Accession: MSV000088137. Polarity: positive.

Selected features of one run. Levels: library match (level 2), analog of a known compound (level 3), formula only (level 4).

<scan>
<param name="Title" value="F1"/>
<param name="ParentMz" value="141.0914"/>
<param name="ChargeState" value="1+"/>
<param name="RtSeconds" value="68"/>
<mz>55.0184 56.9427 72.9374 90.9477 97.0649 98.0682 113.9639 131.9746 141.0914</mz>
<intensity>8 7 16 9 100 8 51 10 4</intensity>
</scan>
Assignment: Main product ions: 97.0649 C6H9O+, 55.0184 C3H3O+. The ion is C8H13O2+. (p = 1.00).
Structure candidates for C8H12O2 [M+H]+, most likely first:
  ethenyl hex-2-enoate, C=COC(=O)C=CCCC, p=23%
  6-ethenoxyhex-1-en-3-one, C=COCCCC(=O)C=C, p=7%
  CCCC=CC(=O)CC=O (in silico), p=5%
  5-oxooct-6-enal, CC=CC(=O)CCCC=O, p=4%
  ethenyl 4-methylpent-2-enoate, C=COC(=O)C=CC(C)C, p=4%
  not listed, p=57%

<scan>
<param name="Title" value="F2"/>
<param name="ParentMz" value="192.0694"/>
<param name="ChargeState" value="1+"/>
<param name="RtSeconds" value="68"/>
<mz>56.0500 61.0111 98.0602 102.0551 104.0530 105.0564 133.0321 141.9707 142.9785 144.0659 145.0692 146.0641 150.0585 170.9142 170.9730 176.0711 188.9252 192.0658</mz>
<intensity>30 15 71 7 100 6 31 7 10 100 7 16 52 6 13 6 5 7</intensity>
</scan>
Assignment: Losses: CH4S (methanethiol) to 144.0659. [M+H]+ of N-acetyl-dl-methionine (C7H13NO3S); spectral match. CSCCC(N=C(C)O)C(=O)O The spectrum does not separate it from CCCC(=O)NC(CS)C(=O)O. (Organic acids and derivatives > Carboxylic acids and derivatives)

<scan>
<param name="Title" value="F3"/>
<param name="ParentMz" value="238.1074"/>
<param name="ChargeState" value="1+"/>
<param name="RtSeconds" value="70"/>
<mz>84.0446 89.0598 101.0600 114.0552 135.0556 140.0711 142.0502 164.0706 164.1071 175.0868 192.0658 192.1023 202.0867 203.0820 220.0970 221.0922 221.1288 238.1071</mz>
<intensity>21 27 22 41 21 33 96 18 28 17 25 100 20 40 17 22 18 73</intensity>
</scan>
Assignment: The ion is C12H16NO4+. Likely class: Carboxylic acids and derivatives. (p = 1.00)

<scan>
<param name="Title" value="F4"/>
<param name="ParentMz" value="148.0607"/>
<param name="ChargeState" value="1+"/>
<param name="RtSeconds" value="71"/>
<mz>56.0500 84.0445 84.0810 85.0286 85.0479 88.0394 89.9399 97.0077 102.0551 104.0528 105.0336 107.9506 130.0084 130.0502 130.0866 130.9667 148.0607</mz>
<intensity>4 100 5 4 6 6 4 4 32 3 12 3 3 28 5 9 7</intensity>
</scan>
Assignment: Formula C5H9NO4, ion [M+H]+. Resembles glutamic acid (NC(CCC(=O)O)C(=O)O) but not peak for peak; possibly an isomer. Class: Organic acids and derivatives / Carboxylic acids and derivatives.

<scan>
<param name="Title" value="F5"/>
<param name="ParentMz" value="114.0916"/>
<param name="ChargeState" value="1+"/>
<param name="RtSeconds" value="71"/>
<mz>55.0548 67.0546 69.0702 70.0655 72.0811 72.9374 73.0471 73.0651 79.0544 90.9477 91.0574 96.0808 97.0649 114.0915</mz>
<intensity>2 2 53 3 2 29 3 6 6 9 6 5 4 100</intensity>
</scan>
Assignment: Fragments: 96.0808 C6H10N+, 79.0544 C6H7+, 73.0651 C4H9O+, 69.0702 C5H9+. The ion is C6H12NO+. (p = 1.00)

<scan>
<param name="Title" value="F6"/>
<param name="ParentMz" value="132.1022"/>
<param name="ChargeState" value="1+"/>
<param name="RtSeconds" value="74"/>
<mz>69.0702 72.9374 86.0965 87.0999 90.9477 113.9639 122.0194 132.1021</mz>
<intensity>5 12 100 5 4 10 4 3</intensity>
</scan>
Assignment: Likely formula C6H13NO2 ([M+H]+, ion C6H14NO2+). Likely class: Carboxylic acids and derivatives. (p = 0.99).
Structure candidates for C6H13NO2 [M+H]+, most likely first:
  Leucine, CC(C)CC(N)C(=O)O, p=23%
  Isoleucine, CCC(C)C(N)C(=O)O, p=12%
  Norleucine, CCCCC(N)C(=O)O, p=5%
  not listed, p=60%

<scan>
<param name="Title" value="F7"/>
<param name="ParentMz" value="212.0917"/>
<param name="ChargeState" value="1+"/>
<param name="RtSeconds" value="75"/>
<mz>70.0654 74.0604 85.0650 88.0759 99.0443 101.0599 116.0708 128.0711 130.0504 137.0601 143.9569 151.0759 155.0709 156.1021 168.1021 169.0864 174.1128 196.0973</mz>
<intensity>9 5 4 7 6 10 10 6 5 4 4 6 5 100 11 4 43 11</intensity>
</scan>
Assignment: The ion is C10H14NO4+. (p = 0.98)

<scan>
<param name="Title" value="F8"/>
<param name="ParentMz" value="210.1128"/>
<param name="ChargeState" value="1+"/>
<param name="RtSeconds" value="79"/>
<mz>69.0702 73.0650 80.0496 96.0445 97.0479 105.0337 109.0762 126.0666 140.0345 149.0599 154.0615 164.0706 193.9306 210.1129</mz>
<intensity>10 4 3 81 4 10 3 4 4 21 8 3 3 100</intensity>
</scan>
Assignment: Fragment formulas: 149.0599 C9H9O2+, 96.0445 C5H6NO+, 69.0702 C5H9+. The ion is C11H16NO3+. (p = 0.96).
Structure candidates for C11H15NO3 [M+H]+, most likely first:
  N,N-bis(2-hydroxyethyl)benzamide, O=C(c1ccccc1)N(CCO)CCO, p=21%
  not listed, p=79%

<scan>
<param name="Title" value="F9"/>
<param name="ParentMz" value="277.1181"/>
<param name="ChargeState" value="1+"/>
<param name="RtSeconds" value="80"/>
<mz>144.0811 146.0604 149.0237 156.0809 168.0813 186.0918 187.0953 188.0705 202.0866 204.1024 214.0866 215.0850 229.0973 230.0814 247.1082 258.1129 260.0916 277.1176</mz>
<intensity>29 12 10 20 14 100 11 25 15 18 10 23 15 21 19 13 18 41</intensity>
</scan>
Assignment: The ion is C14H17N2O4+. (p = 0.99)

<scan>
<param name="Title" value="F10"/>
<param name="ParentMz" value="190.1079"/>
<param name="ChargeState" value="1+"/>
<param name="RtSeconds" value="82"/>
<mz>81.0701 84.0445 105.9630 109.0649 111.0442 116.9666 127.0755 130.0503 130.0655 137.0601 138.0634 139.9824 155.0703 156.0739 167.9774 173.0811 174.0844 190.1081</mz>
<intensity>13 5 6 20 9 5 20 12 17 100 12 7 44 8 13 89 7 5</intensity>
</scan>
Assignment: The ion is C8H16NO4+. (p = 1.00)

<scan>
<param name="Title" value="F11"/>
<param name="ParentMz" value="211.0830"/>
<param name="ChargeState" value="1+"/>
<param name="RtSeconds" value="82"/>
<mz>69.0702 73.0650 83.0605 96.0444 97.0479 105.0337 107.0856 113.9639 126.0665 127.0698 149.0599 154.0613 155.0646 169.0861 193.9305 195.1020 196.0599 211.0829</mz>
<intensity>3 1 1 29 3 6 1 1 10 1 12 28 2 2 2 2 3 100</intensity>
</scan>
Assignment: Likely formula C8H10N4O3 ([M+H]+, ion C8H11N4O3+). Likely class: Imidazopyrimidines. (p = 0.97).
Structure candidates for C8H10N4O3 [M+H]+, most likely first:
  1,3,7-trimethyluric acid, Cn1c(=O)c2c(nc(O)n2C)n(C)c1=O, p=41%
  1,7,9-trimethyl-3H-purine-2,6,8-trione, Cn1c(=O)[nH]c2c(c1=O)n(C)c(=O)n2C, p=12%
  1,3,9-trimethyluric acid, Cn1c(=O)c2[nH]c(=O)n(C)c2n(C)c1=O, p=10%
  not listed, p=37%

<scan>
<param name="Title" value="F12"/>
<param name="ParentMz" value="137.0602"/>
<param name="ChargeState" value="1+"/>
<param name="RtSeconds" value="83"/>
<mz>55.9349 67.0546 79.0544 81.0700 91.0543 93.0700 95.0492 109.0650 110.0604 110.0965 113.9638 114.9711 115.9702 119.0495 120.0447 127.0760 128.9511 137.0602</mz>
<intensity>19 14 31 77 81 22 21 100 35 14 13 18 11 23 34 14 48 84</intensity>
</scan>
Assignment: Fragments: 109.0650 C7H9O+, 91.0543 C7H7+, 81.0700 C6H9+, 79.0544 C6H7+. The ion is C8H9O2+. (p = 1.00)

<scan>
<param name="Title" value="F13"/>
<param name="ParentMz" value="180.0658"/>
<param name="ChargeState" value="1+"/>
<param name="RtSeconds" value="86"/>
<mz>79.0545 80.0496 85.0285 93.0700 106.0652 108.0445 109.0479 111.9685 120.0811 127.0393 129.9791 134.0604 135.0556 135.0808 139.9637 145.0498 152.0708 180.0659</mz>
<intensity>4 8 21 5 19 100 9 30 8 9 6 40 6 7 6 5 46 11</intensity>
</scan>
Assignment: Peaks explained: 152.0708 C8H10NO2+, 134.0604 C8H8NO+, 108.0445 C6H6NO+. The ion is C9H10NO3+. (p = 0.98).
Structure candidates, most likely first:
  2-[2-formyl-5-(hydroxymethyl)pyrrol-1-yl]propanoic acid, CC(C(=O)O)n1c(C=O)ccc1CO as [M+H-H2O]+ (in silico), p=9%
  CC1C(=O)OCc2ccc(C=O)n21 as [M+H]+, p=8%
  not listed, p=83%

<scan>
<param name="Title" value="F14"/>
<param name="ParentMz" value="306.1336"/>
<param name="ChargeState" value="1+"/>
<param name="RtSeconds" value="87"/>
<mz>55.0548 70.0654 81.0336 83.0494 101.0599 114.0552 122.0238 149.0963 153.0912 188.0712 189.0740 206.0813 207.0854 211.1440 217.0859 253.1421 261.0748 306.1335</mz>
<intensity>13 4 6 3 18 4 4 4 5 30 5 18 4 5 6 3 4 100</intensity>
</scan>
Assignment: Best ion formula, uncertain: C16H20NO5+. (p = 0.74)

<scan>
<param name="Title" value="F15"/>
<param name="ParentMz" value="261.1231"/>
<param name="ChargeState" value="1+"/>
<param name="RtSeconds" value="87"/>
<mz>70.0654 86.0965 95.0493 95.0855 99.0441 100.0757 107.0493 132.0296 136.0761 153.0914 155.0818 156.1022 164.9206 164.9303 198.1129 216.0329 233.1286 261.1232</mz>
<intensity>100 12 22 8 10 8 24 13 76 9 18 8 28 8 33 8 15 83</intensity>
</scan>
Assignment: [M+H]+ of C14H16N2O3: cyclo(tyrosyl-prolyl), O=C1NC(Cc2ccc(O)cc2)C(=O)N2CCCC12, or an isomer much like it. Likely class: Carboxylic acids and derivatives. (p = 1.00).
Structure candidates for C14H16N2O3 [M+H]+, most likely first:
  cyclo(tyrosyl-prolyl), O=C1NC(Cc2ccc(O)cc2)C(=O)N2CCCC12, p=100%
  not listed, p=0%

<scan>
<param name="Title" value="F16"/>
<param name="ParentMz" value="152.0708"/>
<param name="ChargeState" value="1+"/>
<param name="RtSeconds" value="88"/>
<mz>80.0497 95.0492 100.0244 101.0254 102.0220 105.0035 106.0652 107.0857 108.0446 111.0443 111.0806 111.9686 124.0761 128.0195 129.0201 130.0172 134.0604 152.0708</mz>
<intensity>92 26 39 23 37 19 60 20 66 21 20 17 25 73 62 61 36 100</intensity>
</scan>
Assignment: Peaks explained: 108.0446 C6H6NO+, 80.0497 C5H6N+. The ion is C8H10NO2+. Possibly formed in the source. (p = 0.98)

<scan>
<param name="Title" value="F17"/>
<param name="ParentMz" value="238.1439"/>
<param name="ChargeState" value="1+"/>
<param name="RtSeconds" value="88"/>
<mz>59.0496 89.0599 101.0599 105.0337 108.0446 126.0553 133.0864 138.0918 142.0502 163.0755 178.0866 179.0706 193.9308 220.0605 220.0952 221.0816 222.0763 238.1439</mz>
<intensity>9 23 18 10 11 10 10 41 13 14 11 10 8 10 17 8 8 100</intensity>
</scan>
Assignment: The ion is C13H20NO3+. (p = 0.90).
Structure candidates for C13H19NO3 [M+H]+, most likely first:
  CC=C(C)C(=O)OCC1=CCN2CCC(O)C12, p=14%
  C=CN1CCC(CCOC(=O)C(C)=CC)C1=O, p=5%
  7-Angelylretronecine, CC=C(C)C(=O)OC1CCN2CC=C(CO)C12, p=4%
  not listed, p=77%

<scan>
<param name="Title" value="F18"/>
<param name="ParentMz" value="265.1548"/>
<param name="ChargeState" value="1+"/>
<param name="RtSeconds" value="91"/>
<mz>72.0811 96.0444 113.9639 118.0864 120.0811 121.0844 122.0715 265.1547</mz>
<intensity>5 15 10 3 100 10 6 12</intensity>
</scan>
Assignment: C14H20N2O3, [M+H]+: Phenylalanylvaline or an isomer (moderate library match). c1ccccc1CC(N)C(=O)NC(C(=O)O)C(C)C. Belongs to Organic acids and derivatives / Carboxylic acids and derivatives.

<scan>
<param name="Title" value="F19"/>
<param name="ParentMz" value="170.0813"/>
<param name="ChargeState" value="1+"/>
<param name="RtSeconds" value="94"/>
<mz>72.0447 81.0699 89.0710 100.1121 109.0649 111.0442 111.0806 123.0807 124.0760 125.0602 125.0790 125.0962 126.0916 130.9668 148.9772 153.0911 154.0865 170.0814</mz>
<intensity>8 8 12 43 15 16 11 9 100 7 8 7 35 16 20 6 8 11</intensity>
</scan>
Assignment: The ion is C8H12NO3+. (p = 0.99)

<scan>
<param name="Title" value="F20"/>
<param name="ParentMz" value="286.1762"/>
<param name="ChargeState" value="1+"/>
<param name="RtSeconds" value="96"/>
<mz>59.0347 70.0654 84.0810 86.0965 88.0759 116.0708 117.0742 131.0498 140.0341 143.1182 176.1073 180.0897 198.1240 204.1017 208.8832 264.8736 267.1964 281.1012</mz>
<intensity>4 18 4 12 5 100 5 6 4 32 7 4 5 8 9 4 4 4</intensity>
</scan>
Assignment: Assigned ions: 143.1182 C7H15N2O+, 116.0708 C5H10NO2+, 70.0654 C4H8N+. Likely formula C13H23N3O4 ([M+H]+, ion C13H24N3O4+). Likely class: Carboxylic acids and derivatives. (p = 0.94).
Structure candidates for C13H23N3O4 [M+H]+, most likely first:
  Ala-Val-Pro, CC(N)C(=O)NC(C(=O)N1CCCC1C(=O)O)C(C)C, p=51%
  Val-Ala-Pro, CC(NC(=O)C(N)C(C)C)C(=O)N1CCCC1C(=O)O, p=4%
  CC(C)CC(N)C(=O)NCC(=O)N1CCCC1C(=O)O, p=4%
  not listed, p=41%
